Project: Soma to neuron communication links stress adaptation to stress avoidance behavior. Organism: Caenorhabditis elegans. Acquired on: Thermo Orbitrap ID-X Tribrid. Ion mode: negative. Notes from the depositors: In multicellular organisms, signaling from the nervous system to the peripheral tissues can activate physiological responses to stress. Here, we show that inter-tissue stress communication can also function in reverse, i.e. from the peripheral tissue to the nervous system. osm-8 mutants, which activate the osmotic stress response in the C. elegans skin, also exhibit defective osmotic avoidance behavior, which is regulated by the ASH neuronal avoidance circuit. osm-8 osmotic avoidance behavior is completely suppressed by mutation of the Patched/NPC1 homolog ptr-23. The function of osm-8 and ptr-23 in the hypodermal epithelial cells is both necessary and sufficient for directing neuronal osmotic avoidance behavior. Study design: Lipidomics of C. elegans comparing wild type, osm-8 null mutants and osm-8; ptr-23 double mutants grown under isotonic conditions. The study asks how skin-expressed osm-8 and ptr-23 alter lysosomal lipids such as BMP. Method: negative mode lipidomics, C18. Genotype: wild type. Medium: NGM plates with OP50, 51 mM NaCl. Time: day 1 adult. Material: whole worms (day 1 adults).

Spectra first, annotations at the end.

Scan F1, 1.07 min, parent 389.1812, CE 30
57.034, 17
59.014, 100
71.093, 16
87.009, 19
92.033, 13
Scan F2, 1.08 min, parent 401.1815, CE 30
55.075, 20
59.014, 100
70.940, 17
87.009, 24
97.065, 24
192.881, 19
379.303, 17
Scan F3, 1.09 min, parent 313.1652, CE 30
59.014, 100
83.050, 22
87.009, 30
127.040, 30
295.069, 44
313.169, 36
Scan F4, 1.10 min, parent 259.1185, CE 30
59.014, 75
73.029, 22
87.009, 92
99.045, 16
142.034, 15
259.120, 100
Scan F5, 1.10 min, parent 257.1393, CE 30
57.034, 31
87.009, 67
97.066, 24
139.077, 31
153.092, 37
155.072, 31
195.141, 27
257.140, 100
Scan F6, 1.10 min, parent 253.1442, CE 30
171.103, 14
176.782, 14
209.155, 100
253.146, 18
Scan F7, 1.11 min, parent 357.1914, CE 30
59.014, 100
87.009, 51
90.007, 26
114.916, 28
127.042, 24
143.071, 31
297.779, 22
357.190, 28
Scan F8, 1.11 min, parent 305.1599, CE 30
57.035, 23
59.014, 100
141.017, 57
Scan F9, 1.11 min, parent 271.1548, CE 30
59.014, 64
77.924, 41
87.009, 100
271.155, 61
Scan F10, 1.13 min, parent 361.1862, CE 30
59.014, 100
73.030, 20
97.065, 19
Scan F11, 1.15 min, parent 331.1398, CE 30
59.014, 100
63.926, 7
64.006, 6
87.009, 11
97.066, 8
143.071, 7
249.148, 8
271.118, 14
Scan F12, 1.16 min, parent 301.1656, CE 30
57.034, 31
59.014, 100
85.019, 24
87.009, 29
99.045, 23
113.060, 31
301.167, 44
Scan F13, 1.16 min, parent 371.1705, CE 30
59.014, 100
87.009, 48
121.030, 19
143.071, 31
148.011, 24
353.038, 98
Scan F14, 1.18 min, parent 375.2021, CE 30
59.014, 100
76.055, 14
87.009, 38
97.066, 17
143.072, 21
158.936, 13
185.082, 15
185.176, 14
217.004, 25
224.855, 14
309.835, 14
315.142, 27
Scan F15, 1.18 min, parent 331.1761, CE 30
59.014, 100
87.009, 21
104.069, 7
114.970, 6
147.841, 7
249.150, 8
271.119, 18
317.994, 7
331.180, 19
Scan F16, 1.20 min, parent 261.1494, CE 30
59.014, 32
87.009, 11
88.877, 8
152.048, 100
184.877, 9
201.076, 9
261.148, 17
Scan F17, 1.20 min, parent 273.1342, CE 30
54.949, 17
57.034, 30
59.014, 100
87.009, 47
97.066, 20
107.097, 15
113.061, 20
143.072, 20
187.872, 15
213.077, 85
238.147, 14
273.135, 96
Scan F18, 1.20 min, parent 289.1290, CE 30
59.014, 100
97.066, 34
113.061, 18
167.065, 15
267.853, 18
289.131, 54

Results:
F1 (389.1812): The ion is C18H29O9-.
Peak assignments: m/z 57.034 C3H5O- | m/z 59.014 C2H3O2- | m/z 87.009 C3H3O3-
F2 (401.1815): The ion is C19H29O9-.
Peak assignments: m/z 59.014 C2H3O2- | m/z 87.009 C3H3O3- | m/z 97.065 C6H9O-
F3 (313.1652): The ion is C16H25O6-. Confidence 0.92.
Peak assignments: m/z 59.014 C2H3O2- | m/z 83.050 C5H7O- | m/z 87.009 C3H3O3- | m/z 127.040 C6H7O3- | m/z 313.169 C16H25O6- (precursor)
F4 (259.1185): The ion is C12H19O6-.
Peak assignments: m/z 59.014 C2H3O2- | m/z 73.029 C3H5O2- | m/z 87.009 C3H3O3- | m/z 99.045 C5H7O2- | m/z 259.120 C12H19O6- (precursor)
F5 (257.1393): The ion is C13H21O5-.
Peak assignments: m/z 57.034 C3H5O- | m/z 87.009 C3H3O3- | m/z 97.066 C6H9O- | m/z 139.077 C8H11O2- | m/z 153.092 C9H13O2- | m/z 257.140 C13H21O5- (precursor)
F6 (253.1442): The ion is C14H21O4-.
Peak assignments: m/z 171.103 C9H15O3- | m/z 209.155 C13H21O2- | m/z 253.146 C14H21O4- (precursor)
F7 (357.1914): The ion is C18H29O7-.
Peak assignments: m/z 59.014 C2H3O2- | m/z 87.009 C3H3O3- | m/z 143.071 C7H11O3- | m/z 357.190 C18H29O7- (precursor)
F8 (305.1599): The ion is C14H25O7-. This ion alone may not settle the call.
Peak assignments: m/z 57.035 C3H5O- | m/z 59.014 C2H3O2-
F9 (271.1548): The ion is C14H23O5-.
Candidates for C14H26O6 [M-H-H2O]-, with the chance of each: dipentyl 2,3-dihydroxybutanedioate, CCCCCOC(=O)C(O)C(O)C(=O)OCCCCC, p=0.10 | something else, p=0.90
Peak assignments: m/z 59.014 C2H3O2- | m/z 87.009 C3H3O3- | m/z 271.155 C14H23O5- (precursor)
F10 (361.1862): The ion is C17H29O8-.
Peak assignments: m/z 59.014 C2H3O2- | m/z 73.030 C3H5O2- | m/z 97.065 C6H9O-
F11 (331.1398): The ion is C15H23O8-.
Peak assignments: m/z 59.014 C2H3O2- | m/z 87.009 C3H3O3- | m/z 97.066 C6H9O- | m/z 143.071 C7H11O3- | m/z 271.118 C13H19O6-
F12 (301.1656): The ion is C15H25O6-.
Peak assignments: m/z 57.034 C3H5O- | m/z 59.014 C2H3O2- | m/z 87.009 C3H3O3- | m/z 99.045 C5H7O2- | m/z 113.060 C6H9O2- | m/z 301.167 C15H25O6- (precursor)
F13 (371.1705): The ion is C18H27O8-. This ion alone may not settle the call. Confidence 0.96.
Peak assignments: m/z 59.014 C2H3O2- | m/z 87.009 C3H3O3- | m/z 121.030 C7H5O2- | m/z 143.071 C7H11O3-
F14 (375.2021): The ion is C18H31O8-. This ion alone may not settle the call.
Peak assignments: m/z 59.014 C2H3O2- | m/z 87.009 C3H3O3- | m/z 97.066 C6H9O- | m/z 143.072 C7H11O3- | m/z 185.082 C9H13O4-
F15 (331.1761): The ion is C16H27O7-. Confidence 0.98.
Peak assignments: m/z 59.014 C2H3O2- | m/z 87.009 C3H3O3- | m/z 249.150 C15H21O3- | m/z 271.119 C13H19O6-
F16 (261.1494): The ion is C16H21O3-.
Peak assignments: m/z 59.014 C2H3O2- | m/z 87.009 C3H3O3- | m/z 152.048 C8H8O3-• | m/z 261.148 C16H21O3- (precursor)
F17 (273.1342): The ion is C13H21O6-.
Peak assignments: m/z 57.034 C3H5O- | m/z 59.014 C2H3O2- | m/z 87.009 C3H3O3- | m/z 97.066 C6H9O- | m/z 113.061 C6H9O2- | m/z 143.072 C7H11O3- | m/z 213.077 C10H13O5- | m/z 273.135 C13H21O6- (precursor)
F18 (289.1290): Not annotated.
